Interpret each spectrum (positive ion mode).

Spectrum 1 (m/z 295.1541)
93.070:43[C7H9+] 95.086:35[C7H11+] 105.070:47[C8H9+] 107.086:100[C8H11+] 109.065:51[C7H9O+] 119.086:37[C9H11+] 121.101:54[C9H13+] 123.080:35[C8H11O+] 131.086:78[C10H11+] 149.096:81[C10H13O+] 161.096:32[C11H13O+] 175.112:40[C12H15O+] 189.127:40[C13H17O+] 217.123:43[C14H17O2+ loss of C2H6O3] 231.138:44[C15H19O2+ loss of CH2O2 + H2O] 259.134:43[C16H19O3+ loss of 2 H2O] 277.144:56[C16H21O4+ loss of H2O] 295.156:67[precursor]
ID: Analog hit: artemisinin | CC1CCC2C(C)C(=O)OC3OC4(C)CCC1C32OO4 | [M+H-H2O]+ | delta +30.0106 | +CH2O. (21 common, 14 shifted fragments) Ion formula C16H23O5+. The scaffold is a hypothesis. tR 13.8 min.

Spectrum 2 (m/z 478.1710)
89.060:10[C4H9O2+] 149.023:100[C8H5O3+] 189.055:4[C11H9O3+] 193.050:20[C10H9O4+] 207.065:86[C11H11O4+] 295.118:18[C15H19O6+] 443.207:3
ID: Likely formula C23H24O10 ([M+NH4]+, ion C23H28NO10+). Confidence 0.99. tR 7.5 min.

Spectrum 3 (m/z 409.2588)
81.070:34[C6H9+] 93.070:38[C7H9+] 95.049:16[C6H7O+] 95.086:100[C7H11+] 105.070:25[C8H9+] 107.049:21[C7H7O+] 107.086:50[C8H11+] 109.065:26[C7H9O+] 109.101:25[C8H13+] 119.086:24[C9H11+] 121.101:22[C9H13+] 123.080:24[C8H11O+] 133.101:27[C10H13+] 135.080:18[C9H11O+] 137.096:17[C9H13O+] 145.101:18[C11H13+] 147.117:18[C11H15+] 165.128:64[C11H17O+]
ID: Ion formula C23H37O6+; adduct and structure open. Confidence 1.00. tR 10.3 min.

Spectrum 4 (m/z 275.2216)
85.101:29[C6H13+] 103.039:45[C4H7O3+] 117.055:100[C5H9O3+] 135.065:30[C5H11O4+] 257.190:5
ID: Likely formula C15H30O4 ([M+H]+, ion C15H31O4+). Confidence 0.98. tR 10.8 min.

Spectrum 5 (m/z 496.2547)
81.070:30[C6H9+] 83.086:40[C6H11+] 93.070:21[C7H9+] 95.086:34[C7H11+] 97.101:49[C7H13+] 107.086:25[C8H11+] 109.065:20[C7H9O+] 109.101:31[C8H13+] 111.117:30[C8H15+] 119.086:28[C9H11+] 121.101:28[C9H13+] 133.101:30[C10H13+] 147.117:22[C11H15+] 245.227:52[C18H29+] 263.237:100[C18H31O+] 281.248:59[C18H33O2+] 443.206:27[C25H31O7+ loss of 2 H2O + NH3] 461.221:41
ID: Likely formula C25H34O9 ([M+NH4]+, ion C25H38NO9+). Confidence 0.98. tR 7.4 min.

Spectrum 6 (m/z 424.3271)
81.070:23[C6H9+] 89.060:18[C4H9O2+] 93.070:12[C7H9+] 95.049:14[C6H7O+] 95.086:13[C7H11+] 97.065:14[C6H9O+] 99.081:34[C6H11O+] 107.086:13[C8H11+] 115.075:40[C6H11O2+] 117.091:18[C6H13O2+] 119.086:15[C9H11+] 121.101:14[C9H13+] 133.101:12[C10H13+] 157.123:100[C9H17O2+] 371.222:13 389.196:15 389.234:12 407.202:12
ID: Likely formula C21H42O7 ([M+NH4]+, ion C21H46NO7+). Likely class: Organooxygen compounds. Confidence 0.94. tR 9.3 min.
Candidates for C21H42O7 [M+NH4]+, with the chance of each: C=CCOCC(C)OCC(C)OCC(C)OCC(C)OCC(C)OCC(C)O (41%); not listed (59%)

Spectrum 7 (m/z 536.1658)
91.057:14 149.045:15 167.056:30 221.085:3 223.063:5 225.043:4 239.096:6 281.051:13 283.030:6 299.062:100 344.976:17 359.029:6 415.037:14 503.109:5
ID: Not annotated. tR 13.3 min.

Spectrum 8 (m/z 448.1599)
149.024:87[C8H5O3+] 207.065:100[C11H11O4+] 265.107:17[C14H17O5+]
ID: Likely formula C22H22O9 ([M+NH4]+, ion C22H26NO9+). Confidence 0.99. tR 7.9 min.

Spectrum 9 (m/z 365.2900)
81.070:7[C6H9+] 85.101:20[C6H13+] 89.060:100[C4H9O2+] 93.070:6[C7H9+] 95.086:7[C7H11+] 105.070:5[C8H9+] 107.086:7[C8H11+] 109.101:6[C8H13+] 119.086:5[C9H11+] 121.101:6[C9H13+] 123.081:5[C8H11O+] 133.086:42[C6H13O3+] 145.101:4 147.117:4 149.096:4 159.117:5[C12H15+] 177.112:6[C8H17O4+] 239.149:8[C10H23O6+]
ID: Likely formula C19H40O6 ([M+H]+, ion C19H41O6+). Confidence 0.95. tR 10.1 min.
Candidates for C19H40O6 [M+H]+, with the chance of each: 3,6,9,12,15-Pentaoxatetracosan-1-ol, CCCCCCCCCOCCOCCOCCOCCOCCO (44%); CCCCCC(C)CCOCCOCCOCCOCCOCCO (6%); CCCCCCC(C)COCCOCCOCCOCCOCCO (4%); CC(C)CCCCCCOCCOCCOCCOCCOCCO (4%); CCC(C)CCCCCOCCOCCOCCOCCOCCO (3%); not listed (39%)

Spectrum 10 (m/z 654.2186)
149.023:71[C8H5O3+] 207.065:100[C11H11O4+] 265.107:37[C14H17O5+]
ID: Likely formula C33H32O13 ([M+NH4]+, ion C33H36NO13+). Confidence 0.98. tR 9.6 min.

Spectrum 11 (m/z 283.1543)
107.086:31[C8H11+] 119.086:33[C9H11+] 121.101:29[C9H13+] 133.101:39[C10H13+] 135.081:31[C9H11O+] 137.096:27[C9H13O+] 159.117:29[C12H15+] 163.076:29[C10H11O2+] 163.112:28 165.091:34[C10H13O2+] 173.133:33 201.128:33 205.123:42[C13H17O2+ loss of C2H6O3] 219.138:100[C14H19O2+ loss of CH2O2 + H2O] 247.133:53[C15H19O3+ loss of 2 H2O] 251.128:32 265.144:84[C15H21O4+ loss of H2O] 283.153:51[precursor]
ID: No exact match. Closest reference: Damsin, C=C1C(=O)OC2C1CCC(C)C1CCC(=O)C12C ([M+H]+ 249.1485), shifted by +34.0055 (+H2O2). (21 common, 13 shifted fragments) Likely C15H22O5, observed as [M+H]+. The scaffold is a hypothesis. tR 6.1 min.

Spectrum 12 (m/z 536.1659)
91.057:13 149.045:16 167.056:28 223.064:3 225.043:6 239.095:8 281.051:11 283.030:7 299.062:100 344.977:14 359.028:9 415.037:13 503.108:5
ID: No annotation. tR 13.2 min.

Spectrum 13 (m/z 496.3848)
83.086:5[C6H11+] 85.101:29[C6H13+] 87.044:9[C4H7O2+] 89.060:100[C4H9O2+] 117.055:12[C5H9O3+] 117.091:6[C6H13O2+] 131.107:22[C7H15O2+] 133.086:4 147.102:5[C7H15O3+] 229.217:26[C14H29O2+] 287.258:20[C17H35O3+] 479.396:4
ID: Likely formula C25H50O8 ([M+NH4]+, ion C25H54NO8+). Confidence 0.96. tR 11.2 min.

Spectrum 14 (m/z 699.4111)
93.070:32[C7H9+] 95.086:37[C7H11+] 97.065:40[C6H9O+] 107.086:33[C8H11+] 113.096:32[C7H13O+] 121.101:51[C9H13+] 133.101:35[C10H13+] 135.117:32[C10H15+] 137.096:62[C9H13O+] 155.107:95[C9H15O2+] 163.112:61[C11H15O+] 181.123:83[C11H17O2+] 207.138:39[C13H19O2+] 221.154:34[C14H21O2+] 455.243:42[C27H35O6+] 663.390:42[C40H55O8+ loss of 2 H2O] 681.401:100[C40H57O9+ loss of H2O] 699.415:33[precursor]
ID: Tentative composition C40H59O10+. Confidence 0.89. tR 5.7 min.

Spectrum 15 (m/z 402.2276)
81.070:61[C6H9+] 85.065:51[C5H9O+] 93.070:42[C7H9+] 95.086:70[C7H11+] 107.086:47[C8H11+] 109.065:53[C7H9O+] 109.101:66[C8H13+] 119.086:41[C9H11+] 121.101:44[C9H13+] 123.081:37[C8H11O+] 133.101:40[C10H13+] 137.133:41[C10H17+] 191.180:55[C14H23+] 292.199:36 303.196:37[C19H27O3+ loss of C4H5NO2] 321.207:94[C19H29O4+ loss of C4H3NO] 384.218:74[C23H30NO4+ loss of H2O] 402.229:100[precursor]
ID: Ion formula C23H32NO5+; adduct and structure open. Confidence 0.99. tR 10.0 min.

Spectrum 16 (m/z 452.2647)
81.070:37[C6H9+] 107.086:36[C8H11+] 109.101:33[C8H13+] 119.086:35[C9H11+] 133.101:33[C10H13+] 145.101:34[C11H13+] 192.138:100[C12H18NO+] 279.127:53 357.170:33[C21H25O5+ loss of C3H13NO2] 371.183:46 385.162:36 389.196:43[C22H29O6+ loss of C2H9NO] 399.173:41 399.222:37 403.175:36 417.183:73 417.231:42 435.200:45
ID: Ion formula C24H38NO7+; adduct and structure open. Confidence 0.91. tR 7.9 min.

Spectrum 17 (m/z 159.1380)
81.070:2 83.086:4[C6H11+ loss of C3H8O2] 85.065:20[C5H9O+ loss of C4H10O] 87.081:3[C5H11O+ loss of C4H8O] 89.060:3 97.101:2 99.081:4[C6H11O+ loss of C3H8O] 109.101:8[C8H13+ loss of CH6O2] 117.070:2 117.091:40[C6H13O2+ loss of C3H6] 127.112:4[C8H15O+ loss of CH4O] 129.091:3[C7H13O2+ loss of C2H6] 131.086:4 131.107:7[C7H15O2+ loss of C2H4] 144.093:1 159.138:100[precursor]
ID: Ion formula C9H19O2+; adduct and structure open. Confidence 1.00. tR 10.2 min.

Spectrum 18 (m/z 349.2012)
81.070:39[C6H9+] 93.070:33[C7H9+] 95.086:42[C7H11+] 105.070:34[C8H9+] 107.086:47[C8H11+] 109.101:33[C8H13+] 119.086:43[C9H11+] 121.101:38[C9H13+] 133.101:37[C10H13+] 135.081:57[C9H11O+] 145.101:36[C11H13+] 159.117:37[C12H15+] 271.169:53 285.185:64[C19H25O2+ loss of CH2O2 + H2O] 303.195:41[C19H27O3+ loss of CH2O2] 313.180:61[C20H25O3+ loss of 2 H2O] 331.190:100[C20H27O4+ loss of H2O] 349.201:86[precursor]
ID: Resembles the [M+H]+ spectrum of 3,8,12,16-tetramethyl-7,18-dioxatricyclo[13.3.0.06,8]octadeca-2,11,15-trien-17-one (CC1=CCCC2(C)OC2CCC(C)=CC2OC(=O)C(C)=C2CC1, m/z 317.2111); the precursor differs by +O2. (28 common, 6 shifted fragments) So [M+H]+ of C20H28O5. Treat the relationship as a lead only. tR 8.9 min.

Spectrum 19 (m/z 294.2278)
87.044:12[C4H7O2+] 93.070:3 99.117:5[C7H15+] 107.086:4[C8H11+] 151.112:3 159.138:100[C9H19O2+] 170.118:8 171.138:57 259.169:8 277.216:8
ID: Likely formula C14H28O5 ([M+NH4]+, ion C14H32NO5+). Confidence 0.91. tR 10.2 min.

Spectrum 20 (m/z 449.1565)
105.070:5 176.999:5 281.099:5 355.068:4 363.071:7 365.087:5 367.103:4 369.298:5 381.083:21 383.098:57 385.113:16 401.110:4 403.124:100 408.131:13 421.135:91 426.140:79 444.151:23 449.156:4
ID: Not annotated. tR 13.1 min.

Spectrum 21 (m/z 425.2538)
81.070:36[C6H9+] 93.070:46[C7H9+] 95.049:21[C6H7O+] 95.086:48[C7H11+] 97.065:19[C6H9O+] 105.070:26[C8H9+] 107.086:32[C8H11+] 109.065:21[C7H9O+] 109.101:34[C8H13+] 119.086:25[C9H11+] 121.101:74[C9H13+] 135.117:24[C10H15+] 137.096:100[C9H13O+] 145.101:33[C11H13+] 163.112:37[C11H15O+] 173.096:20[C12H13O+] 181.122:24[C11H17O2+] 247.131:22
ID: Ion formula C23H37O7+; adduct and structure open. Confidence 0.98. tR 9.6 min.

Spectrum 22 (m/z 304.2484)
88.076:47[C4H10NO+] 106.086:100[C4H12NO2+] 107.086:3 121.101:4[C9H13+] 135.117:3 163.148:4 223.132:3 225.185:7[C14H25O2+ loss of C2H9NO2] 237.113:5 255.123:3 269.141:4 286.238:47[C16H32NO3+ loss of H2O]
ID: Likely formula C16H33NO4 ([M+H]+, ion C16H34NO4+). Confidence 0.97. tR 7.1 min.
Candidates for C16H33NO4 [M+H]+, with the chance of each: O=C(CCCCCCCCCCCO)N(CCO)CCO (in silico) (11%); O=C(CCCCCCCCCCCO)OCCNCCO (in silico) (3%); not listed (86%)

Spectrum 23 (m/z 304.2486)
88.076:58[C4H10NO+] 106.086:100[C4H12NO2+] 206.154:7[C13H20NO+ loss of C3H14O3] 209.117:3 225.185:11[C14H25O2+ loss of C2H9NO2] 237.112:5 269.139:6 286.238:42[C16H32NO3+ loss of H2O] 304.253:4
ID: Likely formula C16H33NO4 ([M+H]+, ion C16H34NO4+). Confidence 0.97. tR 6.4 min.
Candidates for C16H33NO4 [M+H]+, with the chance of each: O=C(CCCCCCCCCCCO)N(CCO)CCO (in silico) (11%); O=C(CCCCCCCCCCCO)OCCNCCO (in silico) (3%); not listed (86%)

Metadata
Source given for the study: environmental samples
MS platform: Q Exactive
Study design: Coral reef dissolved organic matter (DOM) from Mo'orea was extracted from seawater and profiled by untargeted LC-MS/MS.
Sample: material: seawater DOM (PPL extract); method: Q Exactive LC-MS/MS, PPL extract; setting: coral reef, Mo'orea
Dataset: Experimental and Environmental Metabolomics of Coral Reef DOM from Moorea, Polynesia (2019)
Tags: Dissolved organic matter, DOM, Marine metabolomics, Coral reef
